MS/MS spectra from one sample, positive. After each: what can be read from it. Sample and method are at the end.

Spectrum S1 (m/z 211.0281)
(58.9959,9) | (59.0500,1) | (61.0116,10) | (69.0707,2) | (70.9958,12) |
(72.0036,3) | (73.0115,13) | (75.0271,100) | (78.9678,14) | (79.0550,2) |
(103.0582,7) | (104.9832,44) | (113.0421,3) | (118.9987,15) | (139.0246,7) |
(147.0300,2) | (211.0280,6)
Likely formula C7H14OS3 ([M+H]+, ion C7H15OS3+). Collision energy 27.5.
Annotated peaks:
  58.9959 C2H3S+
  61.0116 C2H5S+
  70.9958 C3H3S+
  73.0115 C3H5S+
  75.0271 C3H7S+
  78.9678 CH3S2+
  103.0582 C5H11S+
  104.9832 C3H5S2+
  118.9987 C4H7S2+ loss of C3H8OS
  139.0246 C4H11OS2+ loss of C3H4S
  211.0280 C7H15OS3+ precursor

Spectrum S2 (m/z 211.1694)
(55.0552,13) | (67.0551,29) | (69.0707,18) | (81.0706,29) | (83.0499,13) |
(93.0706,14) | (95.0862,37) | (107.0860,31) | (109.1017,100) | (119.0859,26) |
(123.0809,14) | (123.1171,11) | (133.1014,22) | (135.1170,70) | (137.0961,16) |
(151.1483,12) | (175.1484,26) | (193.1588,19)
Composition C13H23O2+; not identified further. Collision energy 27.5.
Annotated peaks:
  55.0552 C4H7+
  67.0551 C5H7+
  69.0707 C5H9+
  81.0706 C6H9+
  83.0499 C5H7O+
  93.0706 C7H9+
  95.0862 C7H11+
  107.0860 C8H11+
  109.1017 C8H13+
  123.0809 C8H11O+ loss of C5H12O
  123.1171 C9H15+ loss of C4H8O2
  133.1014 C10H13+ loss of C3H10O2
  135.1170 C10H15+ loss of C3H8O2
  137.0961 C9H13O+ loss of C4H10O
  151.1483 C11H19+ loss of C2H4O2
  175.1484 C13H19+ loss of 2 H2O
  193.1588 C13H21O+ loss of H2O

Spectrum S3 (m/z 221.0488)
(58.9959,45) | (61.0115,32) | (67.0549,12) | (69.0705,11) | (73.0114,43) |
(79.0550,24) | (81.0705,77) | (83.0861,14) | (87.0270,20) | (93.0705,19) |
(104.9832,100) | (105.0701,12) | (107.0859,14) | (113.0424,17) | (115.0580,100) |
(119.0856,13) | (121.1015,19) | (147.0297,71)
Likely formula C9H16S3 ([M+H]+, ion C9H17S3+). Collision energy 27.5.
Annotated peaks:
  58.9959 C2H3S+
  61.0115 C2H5S+
  67.0549 C5H7+
  69.0705 C5H9+
  73.0114 C3H5S+
  79.0550 C6H7+
  81.0705 C6H9+
  83.0861 C6H11+
  87.0270 C4H7S+
  93.0705 C7H9+
  104.9832 C3H5S2+
  105.0701 C8H9+
  107.0859 C8H11+
  113.0424 C6H9S+
  115.0580 C6H11S+
  119.0856 C9H11+
  121.1015 C9H13+ loss of H4S3
  147.0297 C6H11S2+ loss of C3H6S
Chance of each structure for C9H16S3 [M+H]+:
  C=CCSSC(CC)SCC=C (in silico) 0.05
  1-(prop-2-enyldisulfanyl)-3-prop-2-enylsulfanylpropane, C=CCSCCCSSCC=C 0.04
  1-(prop-2-enyldisulfanyl)-2-prop-2-enylsulfanylpropane, C=CCSSCC(C)SCC=C 0.04
  none of these 0.87

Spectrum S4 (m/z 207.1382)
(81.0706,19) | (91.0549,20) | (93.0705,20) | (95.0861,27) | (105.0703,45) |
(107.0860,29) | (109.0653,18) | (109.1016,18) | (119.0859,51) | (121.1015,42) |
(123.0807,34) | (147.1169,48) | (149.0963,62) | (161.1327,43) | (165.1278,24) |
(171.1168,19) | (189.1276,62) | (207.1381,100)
Likely formula C13H18O2 ([M+H]+, ion C13H19O2+). Collision energy 27.5.
Annotated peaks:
  81.0706 C6H9+
  91.0549 C7H7+
  93.0705 C7H9+
  95.0861 C7H11+
  105.0703 C8H9+
  107.0860 C8H11+
  109.0653 C7H9O+ loss of C6H10O
  109.1016 C8H13+ loss of C5H6O2
  119.0859 C9H11+ loss of C4H8O2
  121.1015 C9H13+ loss of C4H6O2
  123.0807 C8H11O+ loss of C5H8O
  147.1169 C11H15+ loss of C2H4O2
  149.0963 C10H13O+ loss of C3H6O
  161.1327 C12H17+ loss of CH2O2
  165.1278 C11H17O+ loss of C2H2O
  171.1168 C13H15+ loss of 2 H2O
  189.1276 C13H17O+ loss of H2O
  207.1381 C13H19O2+ precursor
Chance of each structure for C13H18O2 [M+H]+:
  CC1=CCC2(O1)C(C)=CC(=O)CC2(C)C 0.05
  4-Oxo-b-ionone, CC(=O)C=CC1=C(C)C(=O)CCC1(C)C 0.05
  3,5,5-trimethyl-4-[(E)-3-oxobut-1-enyl]cyclohex-2-en-1-one, CC(=O)C=CC1C(C)=CC(=O)CC1(C)C 0.05
  C=C1C=CCC(C)(C)C1(O)C=CC(C)=O 0.03
  none of these 0.82

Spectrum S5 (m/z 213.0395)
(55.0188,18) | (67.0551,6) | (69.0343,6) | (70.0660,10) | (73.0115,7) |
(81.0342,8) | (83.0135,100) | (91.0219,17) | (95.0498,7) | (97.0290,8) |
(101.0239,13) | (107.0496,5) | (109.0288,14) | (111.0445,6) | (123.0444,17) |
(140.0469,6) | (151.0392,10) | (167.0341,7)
Composition C9H9O6+; not identified further. Collision energy 27.5.
Annotated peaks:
  55.0188 C3H3O+
  67.0551 C5H7+
  69.0343 C4H5O+
  81.0342 C5H5O+
  83.0135 C4H3O2+
  95.0498 C6H7O+
  97.0290 C5H5O2+
  101.0239 C4H5O3+
  107.0496 C7H7O+
  109.0288 C6H5O2+
  111.0445 C6H7O2+
  123.0444 C7H7O2+ loss of C2H2O4
  151.0392 C8H7O3+ loss of CH2O3
  167.0341 C8H7O4+ loss of CH2O2

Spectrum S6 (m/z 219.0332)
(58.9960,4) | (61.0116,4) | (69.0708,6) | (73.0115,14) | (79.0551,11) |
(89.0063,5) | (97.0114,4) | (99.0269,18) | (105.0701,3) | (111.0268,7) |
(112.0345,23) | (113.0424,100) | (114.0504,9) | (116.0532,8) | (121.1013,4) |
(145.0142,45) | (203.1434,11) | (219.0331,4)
Composition C9H15S3+; not identified further. Collision energy 27.5.
Annotated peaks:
  61.0116 C2H5S+
  69.0708 C5H9+
  73.0115 C3H5S+
  79.0551 C6H7+
  99.0269 C5H7S+
  111.0268 C6H7S+
  113.0424 C6H9S+
  145.0142 C6H9S2+ loss of C3H6S
  219.0331 C9H15S3+ precursor
Chance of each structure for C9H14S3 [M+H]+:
  2-[(prop-2-enyldisulfanyl)methyl]-3,4-dihydro-2H-thiopyran, C=CCSSCC1CCC=CS1 0.20
  3-[(prop-2-enyldisulfanyl)methyl]-3,4-dihydro-2H-thiopyran, C=CCSSCC1CC=CSC1 0.04
  none of these 0.76

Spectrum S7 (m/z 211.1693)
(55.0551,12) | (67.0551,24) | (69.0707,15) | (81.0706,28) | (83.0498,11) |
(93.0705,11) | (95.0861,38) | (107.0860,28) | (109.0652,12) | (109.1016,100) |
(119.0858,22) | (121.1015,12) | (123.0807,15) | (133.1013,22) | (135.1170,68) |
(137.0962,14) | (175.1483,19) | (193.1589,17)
Composition C13H23O2+; not identified further. Collision energy 27.5.
Annotated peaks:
  55.0551 C4H7+
  67.0551 C5H7+
  69.0707 C5H9+
  81.0706 C6H9+
  83.0498 C5H7O+
  93.0705 C7H9+
  95.0861 C7H11+
  107.0860 C8H11+
  109.0652 C7H9O+
  109.1016 C8H13+
  121.1015 C9H13+ loss of C4H10O2
  123.0807 C8H11O+ loss of C5H12O
  133.1013 C10H13+ loss of C3H10O2
  135.1170 C10H15+ loss of C3H8O2
  137.0962 C9H13O+ loss of C4H10O
  175.1483 C13H19+ loss of 2 H2O
  193.1589 C13H21O+ loss of H2O

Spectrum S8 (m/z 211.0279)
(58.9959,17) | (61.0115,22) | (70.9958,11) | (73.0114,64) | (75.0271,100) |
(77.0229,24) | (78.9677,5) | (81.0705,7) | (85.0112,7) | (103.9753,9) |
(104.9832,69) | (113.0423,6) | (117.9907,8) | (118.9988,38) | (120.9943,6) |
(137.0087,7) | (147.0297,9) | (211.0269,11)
Likely formula C7H14OS3 ([M+H]+, ion C7H15OS3+). Collision energy 27.5.
Annotated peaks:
  58.9959 C2H3S+
  61.0115 C2H5S+
  70.9958 C3H3S+
  73.0114 C3H5S+
  75.0271 C3H7S+
  78.9677 CH3S2+
  81.0705 C6H9+
  85.0112 C4H5S+
  104.9832 C3H5S2+
  113.0423 C6H9S+ loss of CH6OS2
  118.9988 C4H7S2+ loss of C3H8OS
  137.0087 C4H9OS2+ loss of C3H6S
  147.0297 C6H11S2+ loss of CH4OS
  211.0269 C7H15OS3+ precursor

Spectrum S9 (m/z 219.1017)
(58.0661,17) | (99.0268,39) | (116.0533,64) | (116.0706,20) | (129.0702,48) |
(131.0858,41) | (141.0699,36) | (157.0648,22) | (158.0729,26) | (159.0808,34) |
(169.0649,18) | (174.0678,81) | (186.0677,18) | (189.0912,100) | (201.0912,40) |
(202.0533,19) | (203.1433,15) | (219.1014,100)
Composition C13H15O3+; not identified further. Collision energy 27.5.
Annotated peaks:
  129.0702 C10H9+ loss of C3H6O3
  131.0858 C10H11+ loss of C3H4O3
  141.0699 C11H9+ loss of C2H6O3
  157.0648 C11H9O+ loss of C2H6O2
  158.0729 C11H10O+•
  159.0808 C11H11O+ loss of C2H4O2
  169.0649 C12H9O+ loss of CH6O2
  174.0678 C11H10O2+•
  186.0677 C12H10O2+•
  189.0912 C12H13O2+ loss of CH2O
  201.0912 C13H13O2+ loss of H2O
  219.1014 C13H15O3+ precursor

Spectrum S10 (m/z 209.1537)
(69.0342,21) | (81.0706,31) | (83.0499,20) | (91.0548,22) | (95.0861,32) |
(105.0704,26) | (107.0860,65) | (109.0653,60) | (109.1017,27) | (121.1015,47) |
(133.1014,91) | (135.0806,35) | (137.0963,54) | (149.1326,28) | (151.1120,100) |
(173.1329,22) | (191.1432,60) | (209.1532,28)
Composition C13H21O2+; not identified further. Collision energy 27.5.
Annotated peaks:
  69.0342 C4H5O+
  81.0706 C6H9+
  83.0499 C5H7O+
  91.0548 C7H7+
  95.0861 C7H11+
  105.0704 C8H9+
  107.0860 C8H11+
  109.0653 C7H9O+
  109.1017 C8H13+
  121.1015 C9H13+ loss of C4H8O2
  133.1014 C10H13+ loss of C3H8O2
  135.0806 C9H11O+ loss of C4H10O
  137.0963 C9H13O+ loss of C4H8O
  149.1326 C11H17+ loss of C2H4O2
  151.1120 C10H15O+ loss of C3H6O
  173.1329 C13H17+ loss of 2 H2O
  191.1432 C13H19O+ loss of H2O
  209.1532 C13H21O2+ precursor

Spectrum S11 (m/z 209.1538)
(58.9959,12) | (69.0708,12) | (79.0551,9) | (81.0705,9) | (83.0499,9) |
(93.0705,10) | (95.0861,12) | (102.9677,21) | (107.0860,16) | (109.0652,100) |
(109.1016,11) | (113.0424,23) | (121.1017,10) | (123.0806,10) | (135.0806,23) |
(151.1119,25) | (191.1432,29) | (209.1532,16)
Composition C13H21O2+; not identified further. Collision energy 27.5.
Annotated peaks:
  69.0708 C5H9+
  79.0551 C6H7+
  81.0705 C6H9+
  83.0499 C5H7O+
  93.0705 C7H9+
  95.0861 C7H11+
  107.0860 C8H11+
  109.0652 C7H9O+
  109.1016 C8H13+
  121.1017 C9H13+ loss of C4H8O2
  123.0806 C8H11O+ loss of C5H10O
  135.0806 C9H11O+ loss of C4H10O
  151.1119 C10H15O+ loss of C3H6O
  191.1432 C13H19O+ loss of H2O
  209.1532 C13H21O2+ precursor

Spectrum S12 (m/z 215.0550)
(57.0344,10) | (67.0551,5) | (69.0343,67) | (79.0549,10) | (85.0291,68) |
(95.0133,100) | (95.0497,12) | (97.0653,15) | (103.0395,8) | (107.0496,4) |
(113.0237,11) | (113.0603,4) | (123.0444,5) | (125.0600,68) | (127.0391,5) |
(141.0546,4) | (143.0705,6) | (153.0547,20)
Composition C9H11O6+; not identified further. Collision energy 27.5.
Annotated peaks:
  57.0344 C3H5O+
  67.0551 C5H7+
  69.0343 C4H5O+
  79.0549 C6H7+
  85.0291 C4H5O2+
  95.0133 C5H3O2+
  95.0497 C6H7O+
  97.0653 C6H9O+
  103.0395 C4H7O3+
  107.0496 C7H7O+
  113.0237 C5H5O3+
  123.0444 C7H7O2+ loss of C2H4O4
  125.0600 C7H9O2+ loss of C2H2O4
  127.0391 C6H7O3+ loss of C3H4O3
  141.0546 C7H9O3+ loss of C2H2O3
  143.0705 C7H11O3+ loss of C2O3
  153.0547 C8H9O3+ loss of CH2O3

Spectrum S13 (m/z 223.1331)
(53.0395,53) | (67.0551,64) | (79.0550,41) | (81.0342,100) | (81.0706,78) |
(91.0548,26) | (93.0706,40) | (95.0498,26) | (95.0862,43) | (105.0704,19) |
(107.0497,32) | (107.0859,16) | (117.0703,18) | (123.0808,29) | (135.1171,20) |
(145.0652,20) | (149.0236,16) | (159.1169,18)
Composition C13H19O3+; not identified further. Collision energy 27.5.
Annotated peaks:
  53.0395 C4H5+
  67.0551 C5H7+
  79.0550 C6H7+
  81.0342 C5H5O+
  81.0706 C6H9+
  91.0548 C7H7+
  93.0706 C7H9+
  95.0498 C6H7O+
  95.0862 C7H11+
  105.0704 C8H9+
  107.0497 C7H7O+
  107.0859 C8H11+
  117.0703 C9H9+
  123.0808 C8H11O+
  135.1171 C10H15+ loss of C3H4O3
  145.0652 C10H9O+ loss of C3H10O2
  159.1169 C12H15+ loss of CH2O2 + H2O

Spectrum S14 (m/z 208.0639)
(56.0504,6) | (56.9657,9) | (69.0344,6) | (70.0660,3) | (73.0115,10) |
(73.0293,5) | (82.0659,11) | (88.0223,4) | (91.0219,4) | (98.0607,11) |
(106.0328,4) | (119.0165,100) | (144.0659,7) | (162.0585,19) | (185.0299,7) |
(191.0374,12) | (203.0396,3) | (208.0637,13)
Likely formula C7H13NO4S ([M+H]+, ion C7H14NO4S+). Collision energy 27.5.
Annotated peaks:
  56.0504 C3H6N+
  69.0344 C4H5O+
  73.0115 C3H5S+
  73.0293 C3H5O2+
  82.0659 C5H8N+
  91.0219 C3H7OS+
  98.0607 C5H8NO+
  119.0165 C4H7O2S+ loss of C3H7NO2
  144.0659 C6H10NO3+ loss of CH4OS
  162.0585 C6H12NO2S+ loss of CH2O2
  191.0374 C7H11O4S+ loss of NH3
  208.0637 C7H14NO4S+ precursor
Chance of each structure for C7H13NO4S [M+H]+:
  Isobuteine, CC(CSCC(N)C(=O)O)C(=O)O 0.39
  2-(1-carboxyethylamino)-4-sulfanylbutanoic acid, CC(NC(CCS)C(=O)O)C(=O)O 0.03
  2-amino-4-(2-carboxyethylsulfanyl)butanoic acid, NC(CCSCCC(=O)O)C(=O)O 0.03
  none of these 0.55

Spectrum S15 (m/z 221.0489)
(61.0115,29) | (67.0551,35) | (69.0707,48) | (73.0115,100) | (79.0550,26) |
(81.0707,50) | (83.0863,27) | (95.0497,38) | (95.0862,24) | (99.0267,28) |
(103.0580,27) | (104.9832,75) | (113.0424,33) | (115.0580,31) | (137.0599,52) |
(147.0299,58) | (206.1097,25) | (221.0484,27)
Likely formula C9H16S3 ([M+H]+, ion C9H17S3+). Collision energy 27.5.
Annotated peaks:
  61.0115 C2H5S+
  67.0551 C5H7+
  69.0707 C5H9+
  73.0115 C3H5S+
  79.0550 C6H7+
  81.0707 C6H9+
  83.0863 C6H11+
  95.0862 C7H11+
  99.0267 C5H7S+
  103.0580 C5H11S+
  104.9832 C3H5S2+
  113.0424 C6H9S+
  115.0580 C6H11S+
  147.0299 C6H11S2+ loss of C3H6S
  221.0484 C9H17S3+ precursor
Chance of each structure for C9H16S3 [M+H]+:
  C=CCSSC(CC)SCC=C (in silico) 0.05
  1-(prop-2-enyldisulfanyl)-3-prop-2-enylsulfanylpropane, C=CCSCCCSSCC=C 0.04
  1-(prop-2-enyldisulfanyl)-2-prop-2-enylsulfanylpropane, C=CCSSCC(C)SCC=C 0.04
  none of these 0.87

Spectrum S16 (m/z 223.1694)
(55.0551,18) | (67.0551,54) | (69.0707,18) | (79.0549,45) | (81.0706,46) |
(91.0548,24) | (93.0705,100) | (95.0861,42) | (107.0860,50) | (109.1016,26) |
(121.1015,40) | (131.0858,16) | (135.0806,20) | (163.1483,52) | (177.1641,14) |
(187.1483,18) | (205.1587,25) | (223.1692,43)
Composition C14H23O2+; not identified further. Collision energy 27.5.
Annotated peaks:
  55.0551 C4H7+
  67.0551 C5H7+
  69.0707 C5H9+
  79.0549 C6H7+
  81.0706 C6H9+
  91.0548 C7H7+
  93.0705 C7H9+
  95.0861 C7H11+
  107.0860 C8H11+
  109.1016 C8H13+
  121.1015 C9H13+
  135.0806 C9H11O+ loss of C5H12O
  163.1483 C12H19+ loss of C2H4O2
  177.1641 C13H21+ loss of CH2O2
  187.1483 C14H19+ loss of 2 H2O
  205.1587 C14H21O+ loss of H2O
  223.1692 C14H23O2+ precursor

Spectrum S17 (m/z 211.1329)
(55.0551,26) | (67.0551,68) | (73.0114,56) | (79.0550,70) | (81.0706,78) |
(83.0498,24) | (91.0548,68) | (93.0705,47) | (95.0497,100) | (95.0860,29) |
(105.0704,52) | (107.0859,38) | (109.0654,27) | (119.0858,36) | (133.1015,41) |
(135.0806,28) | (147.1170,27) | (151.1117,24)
Composition C12H19O3+; not identified further. Collision energy 27.5.
Annotated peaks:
  55.0551 C4H7+
  67.0551 C5H7+
  79.0550 C6H7+
  81.0706 C6H9+
  83.0498 C5H7O+
  91.0548 C7H7+
  93.0705 C7H9+
  95.0497 C6H7O+
  95.0860 C7H11+
  105.0704 C8H9+
  107.0859 C8H11+
  109.0654 C7H9O+
  119.0858 C9H11+ loss of C3H8O3
  133.1015 C10H13+ loss of C2H6O3
  135.0806 C9H11O+ loss of C3H8O2
  147.1170 C11H15+ loss of CH2O2 + H2O
  151.1117 C10H15O+ loss of C2H4O2

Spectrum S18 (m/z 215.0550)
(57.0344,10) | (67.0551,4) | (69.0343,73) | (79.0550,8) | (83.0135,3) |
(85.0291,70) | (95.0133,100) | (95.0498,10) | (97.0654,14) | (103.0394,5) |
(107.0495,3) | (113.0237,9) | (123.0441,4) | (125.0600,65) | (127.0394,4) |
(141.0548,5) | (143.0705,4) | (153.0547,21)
Composition C9H11O6+; not identified further. Collision energy 27.5.
Annotated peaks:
  57.0344 C3H5O+
  67.0551 C5H7+
  69.0343 C4H5O+
  79.0550 C6H7+
  85.0291 C4H5O2+
  95.0133 C5H3O2+
  95.0498 C6H7O+
  97.0654 C6H9O+
  103.0394 C4H7O3+
  113.0237 C5H5O3+
  125.0600 C7H9O2+ loss of C2H2O4
  127.0394 C6H7O3+ loss of C3H4O3
  141.0548 C7H9O3+ loss of C2H2O3
  143.0705 C7H11O3+ loss of C2O3
  153.0547 C8H9O3+ loss of CH2O3

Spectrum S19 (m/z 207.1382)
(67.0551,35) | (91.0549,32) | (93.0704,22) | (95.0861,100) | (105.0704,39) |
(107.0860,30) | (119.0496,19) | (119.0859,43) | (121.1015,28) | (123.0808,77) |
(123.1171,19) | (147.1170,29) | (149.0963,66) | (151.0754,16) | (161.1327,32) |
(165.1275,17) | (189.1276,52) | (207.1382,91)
Composition C13H19O2+; not identified further. Collision energy 27.5.
Annotated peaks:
  67.0551 C5H7+
  91.0549 C7H7+
  93.0704 C7H9+
  95.0861 C7H11+
  105.0704 C8H9+
  107.0860 C8H11+
  119.0496 C8H7O+ loss of C5H12O
  119.0859 C9H11+ loss of C4H8O2
  121.1015 C9H13+ loss of C4H6O2
  123.0808 C8H11O+ loss of C5H8O
  123.1171 C9H15+ loss of C4H4O2
  147.1170 C11H15+ loss of C2H4O2
  149.0963 C10H13O+ loss of C3H6O
  151.0754 C9H11O2+ loss of C4H8
  161.1327 C12H17+ loss of CH2O2
  165.1275 C11H17O+ loss of C2H2O
  189.1276 C13H17O+ loss of H2O
  207.1382 C13H19O2+ precursor
Chance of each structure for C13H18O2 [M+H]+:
  4-Oxo-b-ionone, CC(=O)C=CC1=C(C)C(=O)CCC1(C)C 0.08
  3,5,5-trimethyl-4-[(E)-3-oxobut-1-enyl]cyclohex-2-en-1-one, CC(=O)C=CC1C(C)=CC(=O)CC1(C)C 0.05
  none of these 0.87

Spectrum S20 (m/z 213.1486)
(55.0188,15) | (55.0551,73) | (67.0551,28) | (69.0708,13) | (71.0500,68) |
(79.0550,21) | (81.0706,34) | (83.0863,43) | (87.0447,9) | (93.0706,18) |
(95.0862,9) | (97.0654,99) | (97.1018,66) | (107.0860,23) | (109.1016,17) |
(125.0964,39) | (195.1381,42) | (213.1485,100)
Composition C12H21O3+; not identified further. Collision energy 27.5.
Annotated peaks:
  55.0188 C3H3O+
  55.0551 C4H7+
  67.0551 C5H7+
  69.0708 C5H9+
  71.0500 C4H7O+
  79.0550 C6H7+
  81.0706 C6H9+
  83.0863 C6H11+
  87.0447 C4H7O2+
  93.0706 C7H9+
  95.0862 C7H11+
  97.0654 C6H9O+
  97.1018 C7H13+
  107.0860 C8H11+
  109.1016 C8H13+
  125.0964 C8H13O+ loss of C4H8O2
  195.1381 C12H19O2+ loss of H2O
  213.1485 C12H21O3+ precursor

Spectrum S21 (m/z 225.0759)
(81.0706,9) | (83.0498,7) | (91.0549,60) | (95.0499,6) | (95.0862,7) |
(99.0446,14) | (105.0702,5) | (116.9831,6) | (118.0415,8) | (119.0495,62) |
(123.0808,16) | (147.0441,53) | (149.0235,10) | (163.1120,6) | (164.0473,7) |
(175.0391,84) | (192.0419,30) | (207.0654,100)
Formula C11H12O5, ion [M+H]+. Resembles Sinapic acid (c1(OC)cc(C=CC(=O)O)cc(OC)c1O) but not peak for peak; possibly an isomer. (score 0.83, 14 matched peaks). Collision energy 27.5.
Annotated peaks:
  91.0549 C7H7+
  95.0499 C6H7O+
  119.0495 C8H7O+
  147.0441 C9H7O2+ loss of C2H6O3
  149.0235 C8H5O3+ loss of C3H8O2
  175.0391 C10H7O3+ loss of CH6O2
  192.0419 C10H8O4+•
  207.0654 C11H11O4+ loss of H2O

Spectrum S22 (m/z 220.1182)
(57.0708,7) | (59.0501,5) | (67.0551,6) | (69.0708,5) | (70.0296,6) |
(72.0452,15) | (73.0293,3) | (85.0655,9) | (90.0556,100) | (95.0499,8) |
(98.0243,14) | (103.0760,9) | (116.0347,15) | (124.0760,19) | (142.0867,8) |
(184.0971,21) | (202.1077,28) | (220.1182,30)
Putatively pantothenic acid (C9H17NO5, [M+H]+): CC(C)(CO)C(O)C(=O)NCCC(=O)O. Collision energy 27.5.
Annotated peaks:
  57.0708 C4H9+
  59.0501 C3H7O+
  67.0551 C5H7+
  69.0708 C5H9+
  70.0296 C3H4NO+
  72.0452 C3H6NO+
  73.0293 C3H5O2+
  85.0655 C5H9O+
  90.0556 C3H8NO2+
  95.0499 C6H7O+
  98.0243 C4H4NO2+
  103.0760 C5H11O2+
  116.0347 C4H6NO3+
  124.0760 C7H10NO+ loss of C2H8O4
  142.0867 C7H12NO2+ loss of C2H6O3
  184.0971 C9H14NO3+ loss of 2 H2O
  202.1077 C9H16NO4+ loss of H2O
  220.1182 C9H18NO5+ precursor

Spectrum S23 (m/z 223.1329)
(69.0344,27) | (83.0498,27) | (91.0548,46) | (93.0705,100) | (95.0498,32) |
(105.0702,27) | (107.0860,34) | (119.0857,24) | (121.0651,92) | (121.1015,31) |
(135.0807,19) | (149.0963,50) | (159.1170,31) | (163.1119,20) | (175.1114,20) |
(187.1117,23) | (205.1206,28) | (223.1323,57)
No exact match. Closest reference: Rupestonic acid, C=C(C(=O)O)C1CCC(C)C2CC(=O)C(C)=C2C1 ([M+H]+ 249.1485), shifted by -26.0157 (-C2H2). 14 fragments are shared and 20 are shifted. So [M+H]+ of C13H18O3. The link is tentative. Collision energy 27.5.
Annotated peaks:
  69.0344 C4H5O+
  83.0498 C5H7O+
  91.0548 C7H7+
  93.0705 C7H9+
  95.0498 C6H7O+
  105.0702 C8H9+
  107.0860 C8H11+
  119.0857 C9H11+
  121.0651 C8H9O+
  121.1015 C9H13+
  135.0807 C9H11O+ loss of C4H8O2
  149.0963 C10H13O+ loss of C3H6O2
  159.1170 C12H15+ loss of CH2O2 + H2O
  163.1119 C11H15O+ loss of C2H4O2
  175.1114 C12H15O+ loss of CH4O2
  187.1117 C13H15O+ loss of 2 H2O
  223.1323 C13H19O3+ precursor

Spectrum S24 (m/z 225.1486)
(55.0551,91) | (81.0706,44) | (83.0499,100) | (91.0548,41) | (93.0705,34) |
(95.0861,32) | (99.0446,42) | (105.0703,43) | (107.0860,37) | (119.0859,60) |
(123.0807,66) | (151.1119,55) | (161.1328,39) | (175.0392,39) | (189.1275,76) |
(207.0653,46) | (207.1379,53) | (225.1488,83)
Composition C13H21O3+; not identified further. Collision energy 27.5.
Annotated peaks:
  55.0551 C4H7+
  81.0706 C6H9+
  83.0499 C5H7O+
  91.0548 C7H7+
  93.0705 C7H9+
  95.0861 C7H11+
  99.0446 C5H7O2+
  105.0703 C8H9+
  107.0860 C8H11+
  119.0859 C9H11+
  123.0807 C8H11O+
  151.1119 C10H15O+ loss of C3H6O2
  161.1328 C12H17+ loss of CH2O2 + H2O
  189.1275 C13H17O+ loss of 2 H2O
  207.1379 C13H19O2+ loss of H2O
  225.1488 C13H21O3+ precursor

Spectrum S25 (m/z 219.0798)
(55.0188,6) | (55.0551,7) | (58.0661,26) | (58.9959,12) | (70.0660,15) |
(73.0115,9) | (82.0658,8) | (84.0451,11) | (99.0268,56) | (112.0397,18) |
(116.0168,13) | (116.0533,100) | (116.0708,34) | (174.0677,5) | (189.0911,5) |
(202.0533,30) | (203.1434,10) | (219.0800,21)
Likely formula C8H14N2O3S ([M+H]+, ion C8H15N2O3S+). Collision energy 27.5.
Annotated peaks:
  55.0188 C3H3O+
  55.0551 C4H7+
  58.0661 C3H8N+
  58.9959 C2H3S+
  70.0660 C4H8N+
  73.0115 C3H5S+
  82.0658 C5H8N+
  84.0451 C4H6NO+
  99.0268 C5H7S+
  112.0397 C5H6NO2+
  116.0168 C4H6NOS+
  116.0533 C5H10NS+
  116.0708 C5H10NO2+
  202.0533 C8H12NO3S+ loss of NH3
  219.0800 C8H15N2O3S+ precursor
Chance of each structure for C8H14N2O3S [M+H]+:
  CC1(C)NC(C(=O)NCC(=O)O)CS1 (in silico) 0.11
  CCC1NC(C(=O)NCC(=O)O)CS1 (in silico) 0.06
  C=CCSCC(N)C(=O)NCC(=O)O (in silico) 0.03
  none of these 0.80

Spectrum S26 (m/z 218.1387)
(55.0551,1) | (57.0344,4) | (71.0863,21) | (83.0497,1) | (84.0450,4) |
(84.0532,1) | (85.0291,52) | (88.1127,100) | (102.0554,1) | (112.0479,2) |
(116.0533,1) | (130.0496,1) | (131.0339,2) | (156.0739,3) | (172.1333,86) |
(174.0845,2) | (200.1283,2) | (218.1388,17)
Composition C10H20NO4+; not identified further. Collision energy 27.5.
Annotated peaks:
  71.0863 C5H11+
  84.0450 C4H6NO+
  85.0291 C4H5O2+
  88.1127 C5H14N+
  172.1333 C9H18NO2+ loss of CH2O2
  218.1388 C10H20NO4+ precursor

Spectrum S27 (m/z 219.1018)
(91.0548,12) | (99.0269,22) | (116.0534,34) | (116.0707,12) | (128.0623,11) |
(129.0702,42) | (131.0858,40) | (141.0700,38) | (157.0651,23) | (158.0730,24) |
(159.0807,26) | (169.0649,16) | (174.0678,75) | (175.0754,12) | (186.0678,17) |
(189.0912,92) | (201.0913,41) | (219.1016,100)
Composition C13H15O3+; not identified further. Collision energy 27.5.
Annotated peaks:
  91.0548 C7H7+
  128.0623 C10H8+•
  129.0702 C10H9+ loss of C3H6O3
  131.0858 C10H11+ loss of C3H4O3
  141.0700 C11H9+ loss of C2H6O3
  157.0651 C11H9O+ loss of C2H6O2
  158.0730 C11H10O+•
  159.0807 C11H11O+ loss of C2H4O2
  169.0649 C12H9O+ loss of CH6O2
  174.0678 C11H10O2+•
  175.0754 C11H11O2+ loss of C2H4O
  186.0678 C12H10O2+•
  189.0912 C12H13O2+ loss of CH2O
  201.0913 C13H13O2+ loss of H2O
  219.1016 C13H15O3+ precursor

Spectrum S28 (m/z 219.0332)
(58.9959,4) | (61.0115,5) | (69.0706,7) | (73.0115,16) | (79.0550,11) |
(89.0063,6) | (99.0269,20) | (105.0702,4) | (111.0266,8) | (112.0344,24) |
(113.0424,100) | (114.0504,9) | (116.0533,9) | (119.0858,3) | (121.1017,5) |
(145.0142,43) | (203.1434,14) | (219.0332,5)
Composition C9H15S3+; not identified further. Collision energy 27.5.
Annotated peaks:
  58.9959 C2H3S+
  61.0115 C2H5S+
  69.0706 C5H9+
  73.0115 C3H5S+
  79.0550 C6H7+
  99.0269 C5H7S+
  111.0266 C6H7S+
  113.0424 C6H9S+
  145.0142 C6H9S2+ loss of C3H6S
  219.0332 C9H15S3+ precursor
Chance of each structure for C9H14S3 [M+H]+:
  2-[(prop-2-enyldisulfanyl)methyl]-3,4-dihydro-2H-thiopyran, C=CCSSCC1CCC=CS1 0.20
  3-[(prop-2-enyldisulfanyl)methyl]-3,4-dihydro-2H-thiopyran, C=CCSSCC1CC=CSC1 0.04
  none of these 0.76

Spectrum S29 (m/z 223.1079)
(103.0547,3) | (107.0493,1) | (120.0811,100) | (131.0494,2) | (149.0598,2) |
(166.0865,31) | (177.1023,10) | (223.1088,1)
Putatively Glycyl-L-phenylalanine (C11H14N2O3, [M+H]+): c1(CC(NC(=O)CN)C(=O)O)ccccc1 A positional isomer or stereoisomer could give the same spectrum. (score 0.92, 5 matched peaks). Collision energy 27.5.
Annotated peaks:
  103.0547 C8H7+
  120.0811 C8H10N+ phenylalanine immonium
  131.0494 C9H7O+ loss of C2H8N2O2
  149.0598 C9H9O2+ loss of C2H6N2O
  166.0865 C9H12NO2+ loss of C2H3NO
  177.1023 C10H13N2O+ loss of CH2O2
  223.1088 C11H15N2O3+ precursor

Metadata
Source given for the study: Allium macrostemon
Acquired on: Q Exactive
Title: Reference metabolome of Allium macrostemon, several tissues, redundant spectra removed
